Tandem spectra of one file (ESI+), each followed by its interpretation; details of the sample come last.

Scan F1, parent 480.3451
86.0984:3 104.1080:19[C5H14NO+] 105.1110:1 124.9999:8[C2H6O4P+] 166.0629:1 181.0263:4[C5H10O5P+] 184.0735:16[C5H15NO4P+] 240.1003:7[C8H19NO5P+] 339.2888:2[C21H39O3+] 480.3467:100[precursor]
Interpretation: Likely formula C24H50NO6P ([M+H]+, ion C24H51NO6P+). Class: Glycerophospholipids. Confidence 0.99. It comes off at 509 s.

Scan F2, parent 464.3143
155.0117:4[C3H8O5P+] 292.3016:23[C20H38N+] 293.3033:7 310.3128:11[C20H40NO+] 311.3138:3 390.2768:4[C20H41NO4P+ loss of C3H6O2] 421.2764:2 446.3079:5 447.3094:2 464.3141:100[precursor]
Interpretation: Likely formula C23H46NO6P ([M+H]+, ion C23H47NO6P+). Class: Glycerophospholipids. Confidence 0.94. It comes off at 515 s.
Candidates for C23H46NO6P [M+H]+, with the chance of each: CCCCCC=CCC=CCCCCCCCCNCCOP(=O)(O)OCC(O)CO (in silico) (14%); none of these (86%)

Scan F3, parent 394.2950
81.0723:2 85.0294:13[C4H5O2+] 86.0327:2 109.1027:3[C8H13+] 135.1189:2 137.1345:3 251.2112:2 287.1117:2 327.1524:2 394.2976:100[precursor]
Interpretation: Composition C23H40NO4+; not identified further. Confidence 0.93. It comes off at 431 s.

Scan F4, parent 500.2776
129.0658:5 145.1025:5[C11H13+] 201.1690:7 285.2236:5[C20H29O+] 328.2707:13 359.2575:34[C23H35O3+] 360.2631:12 455.2243:5 482.2678:17[C25H41NO6P+ loss of H2O] 500.2798:100[precursor]
Interpretation: LPE 20:5, C25H42NO7P, [M+H]+; lysophosphatidylethanolamine by its class-specific fragments. It comes off at 454 s.

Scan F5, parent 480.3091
173.0212:3 265.2559:2 308.2936:6 339.2903:74[C21H39O3+] 340.2912:14 341.2955:4 419.2549:4[C21H40O6P+ loss of C2H7NO] 462.3003:13[C23H45NO6P+ loss of H2O] 463.3000:4 480.3086:100[precursor]
Interpretation: Level 3: LPE 18:1 | C23H46NO7P | [M+H]+. It comes off at 500 s.

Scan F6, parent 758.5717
86.0984:4 124.9996:2 184.0743:100[C5H15NO4P+] 185.0781:3 438.3046:3 460.2841:2 756.5602:2 756.8738:1 757.0193:2 758.5724:26[precursor]
Interpretation: [M+H]+ of PC 34:2, C42H80NO8P (rule-based lipid annotation). It comes off at 504 s.

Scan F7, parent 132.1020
86.0964:70[C5H12N+ loss of CH2O2] 88.0249:9 93.0230:10 113.9659:8 115.9642:10 122.0215:8 132.1026:100[precursor]
Interpretation: Likely formula C6H13NO2 ([M+H]+, ion C6H14NO2+). Class: Carboxylic acids and derivatives. Confidence 0.98. It comes off at 500 s.
Candidates for C6H13NO2 [M+H]+, with the chance of each: Isoleucine, CCC(C)C(N)C(=O)O (15%); Leucine, CC(C)CC(N)C(=O)O (5%); none of these (80%)

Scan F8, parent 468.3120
104.1078:29[C5H14NO+] 125.0021:6 184.0747:90[C5H15NO4P+] 185.0775:4 258.0842:2 358.2793:2 392.1934:3 450.3072:5 466.3495:5 468.3098:100[precursor]
Interpretation: Level 3: LPC 14:0 | C22H46NO7P | [M+H]+. It comes off at 449 s.

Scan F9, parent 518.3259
104.1072:24[C5H14NO+] 124.9979:4 166.0599:2 184.0360:2 184.0738:99[C5H15NO4P+] 185.0724:6 447.1783:2 500.3161:5[C26H47NO6P+ loss of H2O] 501.3182:3 518.3239:100
Interpretation: lysophosphatidylcholine; LPC 18:3; C26H48NO7P; [M+H]+. It comes off at 457 s.

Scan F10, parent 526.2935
216.0639:3[C5H15NO6P+] 311.2387:2[C22H31O+] 354.2808:4[C24H36NO+] 385.2740:33 386.2779:8 508.2818:17[C27H43NO6P+ loss of H2O] 509.2852:5 523.3453:2 524.2736:2 526.2933:100[precursor]
Interpretation: Level 3: LPE 22:6 | C27H44NO7P | [M+H]+. Double-bond position and branching are not determined. It comes off at 477 s.

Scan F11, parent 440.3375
81.0713:2[C6H9+] 85.0288:23[C4H5O2+] 123.1192:4 144.1031:3[C7H14NO2+] 145.0505:4[C6H9O4+] 242.0455:2 437.1873:2 438.1983:17 438.3246:3 440.3387:100[precursor]
Interpretation: CAR 18:2;O, C25H45NO5, [M+H]+; acylcarnitine by its class-specific fragments. It comes off at 450 s.

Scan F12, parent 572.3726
86.0971:1 104.1081:17[C5H14NO+] 124.9994:4[C2H6O4P+] 184.0741:52[C5H15NO4P+] 185.0781:3 258.1092:2 389.3026:2 554.3578:4 555.3604:2 572.3726:100[precursor]
Interpretation: Lipid: LPC 22:4 (C30H54NO7P, [M+H]+). It comes off at 515 s.

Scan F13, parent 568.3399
88.0401:4[C3H6NO2+] 106.0506:5[C3H8NO3+] 124.9999:7[C2H6O4P+] 173.0215:3 184.0740:100[C5H15NO4P+] 185.0775:7 385.2748:12 386.2783:3 552.2750:4 568.3408:47[precursor]
Interpretation: Composition C30H51NO7P+; not identified further. Confidence 0.99. It comes off at 473 s.

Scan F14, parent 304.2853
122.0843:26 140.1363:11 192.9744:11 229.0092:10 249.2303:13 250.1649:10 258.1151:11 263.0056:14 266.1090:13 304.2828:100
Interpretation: Unknown. It comes off at 416 s.

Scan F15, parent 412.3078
85.0291:16[C4H5O2+] 109.1018:6[C8H13+] 121.1010:4[C9H13+] 144.1028:4[C7H14NO2+] 145.0488:5 191.1821:4 261.1801:2 397.1540:2 410.2934:24 412.3074:100[precursor]
Interpretation: Fragments are those of a acylcarnitine. Mass fits CAR 16:2;O, C23H41NO5, as [M+H]+. It comes off at 410 s.

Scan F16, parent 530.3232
173.0177:8 198.0494:10 315.2625:7 358.3092:7 359.3132:7 389.3042:55[C25H41O3+] 390.3046:9 512.3131:16[C27H47NO6P+ loss of H2O] 513.3219:8[C27H48NO6P+•] 530.3264:100[precursor]
Interpretation: Level 3: LPE 22:4 | C27H48NO7P | [M+H]+. It comes off at 512 s.

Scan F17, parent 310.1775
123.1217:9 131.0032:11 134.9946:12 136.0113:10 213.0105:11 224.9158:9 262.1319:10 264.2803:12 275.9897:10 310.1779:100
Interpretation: Not annotated. It comes off at 451 s.

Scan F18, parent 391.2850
133.1042:12 135.1126:12 199.1503:14 289.2148:12 337.2553:13[C24H33O+ loss of 3 H2O] 355.2653:100[C24H35O2+ loss of 2 H2O] 356.2617:24 373.2751:99[C24H37O3+ loss of H2O] 374.2767:25 391.2870:60[precursor]
Interpretation: Composition C24H39O4+; not identified further. Class: Steroids and steroid derivatives. Confidence 1.00. It comes off at 373 s.

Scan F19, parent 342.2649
85.0285:29[C4H5O2+] 95.0209:2 144.1004:5 181.1587:2[C12H21O+] 183.0196:2 240.2386:9 283.1917:6[C16H27O4+ loss of C3H9N] 284.2154:2 287.2102:3 342.2639:100[precursor]
Interpretation: Composition C19H36NO4+; not identified further. Class: Fatty Acyls. Confidence 0.96. It comes off at 390 s.

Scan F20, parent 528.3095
184.0736:7[C5H15NO4P+] 340.2928:22 387.2901:46[C25H39O3+] 388.2985:8[C21H43NO3P+] 510.2957:14 525.2929:6 525.3558:7 526.2975:7 526.3769:6 528.3066:100[precursor]
Interpretation: Level 4: C27H47NO7P+. It comes off at 500 s.

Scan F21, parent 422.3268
81.0702:2[C6H9+] 85.0288:15[C4H5O2+] 95.0878:4 109.1048:3 123.1197:2 144.1046:4 163.1492:2[C12H19+] 301.0558:2 363.2502:3 422.3265:100[precursor]
Interpretation: Composition C25H44NO4+; not identified further. Class: Fatty Acyls. Confidence 0.99. It comes off at 474 s.

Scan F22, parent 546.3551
86.0968:4[C5H12N+] 104.1077:24[C5H14NO+] 125.0003:6[C2H6O4P+] 184.0739:78[C5H15NO4P+] 185.0777:4 258.1106:3 469.2737:1 528.3440:4[C28H51NO6P+ loss of H2O] 544.3365:3 546.3555:100[precursor]
Interpretation: LPC 20:3, C28H52NO7P, [M+H]+; lysophosphatidylcholine by its class-specific fragments. It comes off at 497 s.

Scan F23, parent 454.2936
155.0085:2 265.1166:2 282.2820:9[C18H36NO+] 283.2766:3 313.2745:100[C19H37O3+] 314.2760:23 393.2399:7[C19H38O6P+ loss of C2H7NO] 436.2835:24[C21H43NO6P+ loss of H2O] 437.2847:5 454.2930:80[precursor]
Interpretation: Lipid: LPE 16:0 (C21H44NO7P, [M+H]+). It comes off at 488 s.

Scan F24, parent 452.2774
104.1064:6[C5H14NO+] 119.0913:5 184.0740:6[C5H15NO4P+] 280.2644:18[C18H34NO+] 311.2022:6 311.2584:85[C19H35O3+] 312.2607:12 391.2319:6 434.2666:20[C21H41NO6P+ loss of H2O] 452.2760:100[precursor]
Interpretation: Composition C21H43NO7P+; not identified further. Class: Glycerophospholipids. Confidence 0.99. It comes off at 458 s.

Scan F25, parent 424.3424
81.0709:1[C6H9+] 83.0864:1[C6H11+] 85.0290:19[C4H5O2+] 86.0331:1 97.1026:1 144.1026:3[C7H14NO2+] 163.1482:1[C12H19+] 283.1882:1 365.2715:1 424.3431:100[precursor]
Interpretation: Composition C25H46NO4+; not identified further. Class: Fatty Acyls. Confidence 1.00. It comes off at 495 s.

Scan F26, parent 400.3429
85.0291:17[C4H5O2+] 86.0327:1 144.1017:1[C7H14NO2+] 239.2356:1 341.2696:4[C20H37O4+ loss of C3H9N] 342.2723:1 400.3427:100[precursor]
Interpretation: acylcarnitine; CAR 16:0; C23H45NO4; [M+H]+. It comes off at 513 s.

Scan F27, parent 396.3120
85.0290:15[C4H5O2+] 86.0312:1 97.1017:1[C7H13+] 144.1024:2[C7H14NO2+] 147.1198:1 161.1340:1[C12H17+] 191.1780:1 217.1942:1 337.2397:1[C20H33O4+ loss of C3H9N] 396.3113:100[precursor]
Interpretation: Fragments are those of a acylcarnitine. Mass fits CAR 16:2, C23H41NO4, as [M+H]+. It comes off at 455 s.

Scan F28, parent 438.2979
142.0254:3 155.0117:5[C3H8O5P+] 198.0502:3 266.2859:31[C18H36N+] 267.2896:9 284.2948:8[C18H38NO+] 364.2615:2[C18H39NO4P+ loss of C3H6O2] 420.2891:6[C21H43NO5P+ loss of H2O] 421.2939:3 438.2983:100[precursor]
Interpretation: Tentative: LPE O-16:1 (C21H44NO6P, [M+H]+). Double-bond position and branching are not determined. (ether lysophosphatidylethanolamine). It comes off at 501 s.

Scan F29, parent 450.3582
81.0713:3 85.0292:15[C4H5O2+] 95.0847:3 133.1026:1[C10H13+] 144.1031:5[C7H14NO2+] 335.1771:1 358.2065:1 404.7394:1 448.3416:1 450.3593:100[precursor]
Interpretation: Lipid: CAR 20:3 (C27H47NO4, [M+H]+). It comes off at 515 s.

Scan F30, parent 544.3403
86.0960:2 104.1079:2 125.0002:5[C2H6O4P+] 146.9823:3 184.0739:100[C5H15NO4P+] 185.0768:6 337.2769:2 483.2440:2 542.3239:6 544.3411:37[precursor]
Interpretation: Likely formula C28H50NO7P ([M+H]+, ion C28H51NO7P+). Class: Glycerophospholipids. Confidence 0.97. It comes off at 471 s.

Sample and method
Sample origin: Mus musculus
Mass spectrometer: maXis
Preparation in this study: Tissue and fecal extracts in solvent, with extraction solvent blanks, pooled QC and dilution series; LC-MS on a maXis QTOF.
Treatment: control with PIC
Material: placenta
Project: CalTech murine model autism study
Keywords: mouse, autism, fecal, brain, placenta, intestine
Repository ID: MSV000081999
